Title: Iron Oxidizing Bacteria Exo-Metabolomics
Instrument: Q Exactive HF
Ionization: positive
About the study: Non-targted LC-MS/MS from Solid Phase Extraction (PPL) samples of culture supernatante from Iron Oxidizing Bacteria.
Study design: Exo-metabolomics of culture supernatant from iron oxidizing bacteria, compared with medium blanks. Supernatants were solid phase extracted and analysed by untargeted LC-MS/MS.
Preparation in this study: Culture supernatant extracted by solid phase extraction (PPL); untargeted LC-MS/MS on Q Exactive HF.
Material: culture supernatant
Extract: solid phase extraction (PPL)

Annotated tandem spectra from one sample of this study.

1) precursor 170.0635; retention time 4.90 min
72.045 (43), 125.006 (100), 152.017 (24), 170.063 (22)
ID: C8H12NOS+; most likely C8H11NOS as [M+H]+. No structure assigned. Class: Thiophenes. Confidence 0.97.
Fragment ions: 72.045 = C3H6NO+ (C5H6S lost); 125.006 = C6H5OS+ (C2H7N lost); 170.063 = C8H12NOS+ precursor
Candidates for C8H11NOS [M+H]+, with the chance of each: N,N,5-trimethylthiophene-2-carboxamide, Cc1ccc(C(=O)N(C)C)s1 0.06; N,N,4-trimethylthiophene-2-carboxamide, Cc1csc(C(=O)N(C)C)c1 0.04; other 0.90

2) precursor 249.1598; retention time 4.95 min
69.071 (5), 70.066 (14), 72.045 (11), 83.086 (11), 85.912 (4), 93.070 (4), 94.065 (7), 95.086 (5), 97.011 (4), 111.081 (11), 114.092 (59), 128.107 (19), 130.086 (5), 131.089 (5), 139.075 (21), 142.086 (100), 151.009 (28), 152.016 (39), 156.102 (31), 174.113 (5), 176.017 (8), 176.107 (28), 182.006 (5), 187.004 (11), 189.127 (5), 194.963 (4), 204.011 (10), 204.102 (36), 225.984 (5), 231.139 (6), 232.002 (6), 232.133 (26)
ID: Ion formula C14H21N2O2+; adduct and structure open. Confidence 0.99.
Fragment ions: 69.071 = C5H9+; 70.066 = C4H8N+; 72.045 = C3H6NO+; 83.086 = C6H11+; 93.070 = C7H9+; 94.065 = C6H8N+; 95.086 = C7H11+; 111.081 = C7H11O+; 114.092 = C6H12NO+; 128.107 = C7H14NO+; 130.086 = C6H12NO2+; 139.075 = C8H11O2+; 142.086 = C7H12NO2+; 156.102 = C8H14NO2+ (C6H7N lost); 176.107 = C11H14NO+ (C3H7NO lost); 204.102 = C12H14NO2+ (C2H7N lost); 232.133 = C14H18NO2+ (NH3 lost)

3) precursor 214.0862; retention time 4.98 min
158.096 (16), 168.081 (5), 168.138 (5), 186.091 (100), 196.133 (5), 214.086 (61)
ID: Ion formula C13H12NO2+; adduct and structure open. Confidence 1.00.
Fragment ions: 158.096 = C11H12N+ (C2O2 lost); 168.081 = C12H10N+ (CH2O2 lost); 186.091 = C12H12NO+ (CO lost); 214.086 = C13H12NO2+ precursor

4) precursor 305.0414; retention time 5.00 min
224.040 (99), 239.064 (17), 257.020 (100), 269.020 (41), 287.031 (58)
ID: C14H13N2O2S2+; most likely C14H12N2O2S2 as [M+H]+. No structure assigned. Confidence 0.94.
Fragment ions: 224.040 = C13H8N2S+•; 239.064 = C14H11N2S+ (H2O2S lost); 257.020 = C13H9N2S2+ (CH4O2 lost); 269.020 = C14H9N2S2+ (2 H2O lost)
Candidates for C14H12N2O2S2 [M+H]+, with the chance of each: [7-(hydroxymethylsulfanyl)phenazin-2-yl]sulfanylmethanol, OCSc1ccc2nc3cc(SCO)ccc3nc2c1 0.24; other 0.76

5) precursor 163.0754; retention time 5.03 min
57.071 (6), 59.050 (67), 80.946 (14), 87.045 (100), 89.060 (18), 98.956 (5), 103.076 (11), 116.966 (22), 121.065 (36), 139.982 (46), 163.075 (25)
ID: Ion formula C10H11O2+; adduct and structure open. Confidence 0.96.
Fragment ions: 59.050 = C3H7O+; 87.045 = C4H7O2+ (C6H4 lost); 121.065 = C8H9O+ (C2H2O lost); 163.075 = C10H11O2+ precursor

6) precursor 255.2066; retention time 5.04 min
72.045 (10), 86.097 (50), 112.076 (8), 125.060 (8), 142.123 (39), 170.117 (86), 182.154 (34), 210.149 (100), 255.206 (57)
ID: Ion formula C14H27N2O2+; adduct and structure open. Confidence 0.96.
Fragment ions: 72.045 = C3H6NO+; 86.097 = C5H12N+; 112.076 = C6H10NO+; 125.060 = C7H9O2+; 142.123 = C8H16NO+; 170.117 = C9H16NO2+ (C5H11N lost); 182.154 = C11H20NO+ (C3H7NO lost); 210.149 = C12H20NO2+ (C2H7N lost); 255.206 = C14H27N2O2+ precursor

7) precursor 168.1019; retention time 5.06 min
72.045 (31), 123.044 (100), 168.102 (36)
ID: Ion formula C9H14NO2+; adduct and structure open. Confidence 0.99.
Fragment ions: 72.045 = C3H6NO+ (C6H8O lost); 123.044 = C7H7O2+ (C2H7N lost); 168.102 = C9H14NO2+ precursor

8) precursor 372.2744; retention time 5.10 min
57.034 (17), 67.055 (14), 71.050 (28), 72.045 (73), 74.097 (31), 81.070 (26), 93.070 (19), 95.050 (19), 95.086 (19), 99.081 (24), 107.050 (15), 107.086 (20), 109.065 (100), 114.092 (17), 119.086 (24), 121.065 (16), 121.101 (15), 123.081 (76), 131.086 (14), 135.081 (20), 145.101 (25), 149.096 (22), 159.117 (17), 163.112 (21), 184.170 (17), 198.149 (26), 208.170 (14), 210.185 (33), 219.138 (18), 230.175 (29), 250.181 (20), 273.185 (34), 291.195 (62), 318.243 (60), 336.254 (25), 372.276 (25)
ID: Ion formula C20H38NO5+; adduct and structure open. Confidence 0.99.
Fragment ions: 57.034 = C3H5O+; 67.055 = C5H7+; 71.050 = C4H7O+; 72.045 = C3H6NO+; 74.097 = C4H12N+; 81.070 = C6H9+; 93.070 = C7H9+; 95.050 = C6H7O+; 95.086 = C7H11+; 99.081 = C6H11O+; 107.050 = C7H7O+; 107.086 = C8H11+; 109.065 = C7H9O+; 114.092 = C6H12NO+; 119.086 = C9H11+; 121.065 = C8H9O+; 121.101 = C9H13+; 123.081 = C8H11O+; 131.086 = C10H11+; 135.081 = C9H11O+; 145.101 = C11H13+; 149.096 = C10H13O+; 159.117 = C12H15+; 163.112 = C11H15O+; 184.170 = C11H22NO+; 198.149 = C11H20NO2+; 208.170 = C13H22NO+; 210.185 = C13H24NO+; 230.175 = C12H24NO3+; 273.185 = C18H25O2+ (C2H13NO3 lost); 291.195 = C18H27O3+ (C2H11NO2 lost); 318.243 = C20H32NO2+ (3 H2O lost); 336.254 = C20H34NO3+ (2 H2O lost); 372.276 = C20H38NO5+ precursor

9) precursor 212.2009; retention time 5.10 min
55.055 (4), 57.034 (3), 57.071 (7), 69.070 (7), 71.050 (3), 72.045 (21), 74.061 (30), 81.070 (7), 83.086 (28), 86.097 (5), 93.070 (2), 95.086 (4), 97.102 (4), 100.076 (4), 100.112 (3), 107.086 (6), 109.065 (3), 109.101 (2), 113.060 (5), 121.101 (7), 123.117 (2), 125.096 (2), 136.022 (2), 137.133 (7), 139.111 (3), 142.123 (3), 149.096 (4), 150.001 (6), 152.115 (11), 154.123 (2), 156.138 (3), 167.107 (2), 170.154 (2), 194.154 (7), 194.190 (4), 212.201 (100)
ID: C13H26NO+; most likely C13H25NO as [M+H]+. No structure assigned. Confidence 0.94.
Fragment ions: 55.055 = C4H7+; 57.034 = C3H5O+; 57.071 = C4H9+; 69.070 = C5H9+; 71.050 = C4H7O+; 72.045 = C3H6NO+; 74.061 = C3H8NO+; 81.070 = C6H9+; 83.086 = C6H11+; 86.097 = C5H12N+; 93.070 = C7H9+; 95.086 = C7H11+; 97.102 = C7H13+; 100.076 = C5H10NO+; 100.112 = C6H14N+; 107.086 = C8H11+; 109.065 = C7H9O+; 109.101 = C8H13+; 123.117 = C9H15+ (C4H11NO lost); 125.096 = C8H13O+ (C5H13N lost); 137.133 = C10H17+ (C3H9NO lost); 139.111 = C9H15O+ (C4H11N lost); 142.123 = C8H16NO+ (C5H10 lost); 156.138 = C9H18NO+ (C4H8 lost); 170.154 = C10H20NO+ (C3H6 lost); 212.201 = C13H26NO+ precursor

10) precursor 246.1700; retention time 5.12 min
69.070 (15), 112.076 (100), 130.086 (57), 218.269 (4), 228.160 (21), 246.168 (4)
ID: Ion formula C12H24NO4+; adduct and structure open. Class: Piperidines. Confidence 1.00.
Fragment ions: 69.070 = C5H9+; 112.076 = C6H10NO+; 130.086 = C6H12NO2+; 228.160 = C12H22NO3+ (H2O lost)

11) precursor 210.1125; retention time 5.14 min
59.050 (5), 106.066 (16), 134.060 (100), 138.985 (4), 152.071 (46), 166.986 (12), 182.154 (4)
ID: C11H16NO3+; most likely C11H15NO3 as [M+H]+. No structure assigned. Confidence 0.95.
Fragment ions: 59.050 = C3H7O+; 106.066 = C7H8N+; 134.060 = C8H8NO+ (C3H8O2 lost); 152.071 = C8H10NO2+ (C3H6O lost)

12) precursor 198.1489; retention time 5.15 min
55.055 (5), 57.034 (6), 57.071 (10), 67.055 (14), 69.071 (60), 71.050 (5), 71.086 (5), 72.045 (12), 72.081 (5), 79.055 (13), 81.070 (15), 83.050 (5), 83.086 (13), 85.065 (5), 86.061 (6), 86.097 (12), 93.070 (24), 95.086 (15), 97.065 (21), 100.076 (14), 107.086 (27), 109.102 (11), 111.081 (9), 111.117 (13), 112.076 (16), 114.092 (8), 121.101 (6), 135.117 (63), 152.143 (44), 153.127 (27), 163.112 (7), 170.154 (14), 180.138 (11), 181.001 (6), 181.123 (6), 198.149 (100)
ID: Ion formula C11H20NO2+; adduct and structure open. Confidence 1.00.
Fragment ions: 55.055 = C4H7+; 57.034 = C3H5O+; 57.071 = C4H9+; 67.055 = C5H7+; 69.071 = C5H9+; 71.050 = C4H7O+; 71.086 = C5H11+; 72.045 = C3H6NO+; 72.081 = C4H10N+; 79.055 = C6H7+; 81.070 = C6H9+; 83.050 = C5H7O+; 83.086 = C6H11+; 85.065 = C5H9O+; 86.061 = C4H8NO+; 86.097 = C5H12N+; 93.070 = C7H9+; 95.086 = C7H11+; 97.065 = C6H9O+; 100.076 = C5H10NO+ (C6H10O lost); 107.086 = C8H11+ (C3H9NO2 lost); 109.102 = C8H13+ (C3H7NO2 lost); 111.081 = C7H11O+ (C4H9NO lost); 111.117 = C8H15+ (C3H5NO2 lost); 112.076 = C6H10NO+ (C5H10O lost); 114.092 = C6H12NO+ (C5H8O lost); 121.101 = C9H13+ (C2H7NO2 lost); 135.117 = C10H15+ (CH5NO2 lost); 152.143 = C10H18N+ (CH2O2 lost); 153.127 = C10H17O+ (CH3NO lost); 163.112 = C11H15O+ (H2O + NH3 lost); 170.154 = C10H20NO+ (CO lost); 180.138 = C11H18NO+ (H2O lost); 181.123 = C11H17O2+ (NH3 lost); 198.149 = C11H20NO2+ precursor

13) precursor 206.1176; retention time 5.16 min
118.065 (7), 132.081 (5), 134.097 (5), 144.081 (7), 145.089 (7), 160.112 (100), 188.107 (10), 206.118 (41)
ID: C12H16NO2+; most likely C12H15NO2 as [M+H]+. No structure assigned. Confidence 0.95.
Fragment ions: 118.065 = C8H8N+ (C4H8O2 lost); 132.081 = C9H10N+ (C3H6O2 lost); 134.097 = C9H12N+ (C3H4O2 lost); 144.081 = C10H10N+ (C2H6O2 lost); 160.112 = C11H14N+ (CH2O2 lost); 188.107 = C12H14NO+ (H2O lost); 206.118 = C12H16NO2+ precursor

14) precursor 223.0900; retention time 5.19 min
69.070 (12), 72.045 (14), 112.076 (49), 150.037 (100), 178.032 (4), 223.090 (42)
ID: Ion formula C11H15N2OS+; adduct and structure open. Confidence 0.91.
Fragment ions: 69.070 = C5H9+; 72.045 = C3H6NO+; 112.076 = C6H10NO+; 150.037 = C8H8NS+ (C3H7NO lost); 178.032 = C9H8NOS+ (C2H7N lost); 223.090 = C11H15N2OS+ precursor

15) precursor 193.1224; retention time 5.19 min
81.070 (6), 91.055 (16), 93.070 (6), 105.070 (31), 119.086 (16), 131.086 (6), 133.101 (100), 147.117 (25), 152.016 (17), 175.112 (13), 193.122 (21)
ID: Ion formula C12H17O2+; adduct and structure open. Confidence 1.00.
Fragment ions: 81.070 = C6H9+; 91.055 = C7H7+; 93.070 = C7H9+; 105.070 = C8H9+ (C4H8O2 lost); 119.086 = C9H11+ (C3H6O2 lost); 131.086 = C10H11+ (C2H6O2 lost); 133.101 = C10H13+ (C2H4O2 lost); 147.117 = C11H15+ (CH2O2 lost); 175.112 = C12H15O+ (H2O lost); 193.122 = C12H17O2+ precursor

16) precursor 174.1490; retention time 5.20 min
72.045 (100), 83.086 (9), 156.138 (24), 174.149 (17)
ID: C9H20NO2+; most likely C9H19NO2 as [M+H]+. No structure assigned. Confidence 0.97.
Fragment ions: 72.045 = C3H6NO+; 83.086 = C6H11+ (C3H9NO2 lost); 156.138 = C9H18NO+ (H2O lost); 174.149 = C9H20NO2+ precursor

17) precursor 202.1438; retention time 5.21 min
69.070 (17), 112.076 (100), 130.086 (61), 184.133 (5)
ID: Ion formula C10H20NO3+; adduct and structure open. Class: Piperidines. Confidence 1.00.
Fragment ions: 69.070 = C5H9+; 112.076 = C6H10NO+ (C4H10O2 lost); 130.086 = C6H12NO2+ (C4H8O lost); 184.133 = C10H18NO2+ (H2O lost)

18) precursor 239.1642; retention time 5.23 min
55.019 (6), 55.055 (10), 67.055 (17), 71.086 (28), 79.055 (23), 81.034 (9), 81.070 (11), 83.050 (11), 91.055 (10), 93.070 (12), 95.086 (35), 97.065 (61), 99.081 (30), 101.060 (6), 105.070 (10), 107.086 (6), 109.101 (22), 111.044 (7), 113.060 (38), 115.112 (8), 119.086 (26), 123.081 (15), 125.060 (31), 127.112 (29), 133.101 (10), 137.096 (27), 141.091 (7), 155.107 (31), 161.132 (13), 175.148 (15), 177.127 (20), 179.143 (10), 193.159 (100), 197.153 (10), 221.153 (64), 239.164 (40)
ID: Ion formula C14H23O3+; adduct and structure open. Confidence 1.00.
Fragment ions: 55.019 = C3H3O+; 55.055 = C4H7+; 67.055 = C5H7+; 71.086 = C5H11+; 79.055 = C6H7+; 81.034 = C5H5O+; 81.070 = C6H9+; 83.050 = C5H7O+; 91.055 = C7H7+; 93.070 = C7H9+; 95.086 = C7H11+; 97.065 = C6H9O+; 99.081 = C6H11O+; 101.060 = C5H9O2+; 105.070 = C8H9+; 107.086 = C8H11+; 109.101 = C8H13+; 111.044 = C6H7O2+; 113.060 = C6H9O2+; 115.112 = C7H15O+; 119.086 = C9H11+; 123.081 = C8H11O+; 125.060 = C7H9O2+; 127.112 = C8H15O+; 133.101 = C10H13+; 137.096 = C9H13O+; 141.091 = C8H13O2+ (C6H10O lost); 155.107 = C9H15O2+ (C5H8O lost); 161.132 = C12H17+ (C2H6O3 lost); 175.148 = C13H19+ (CH2O2 + H2O lost); 177.127 = C12H17O+ (C2H6O2 lost); 179.143 = C12H19O+ (C2H4O2 lost); 193.159 = C13H21O+ (CH2O2 lost); 197.153 = C12H21O2+ (C2H2O lost); 221.153 = C14H21O2+ (H2O lost); 239.164 = C14H23O3+ precursor
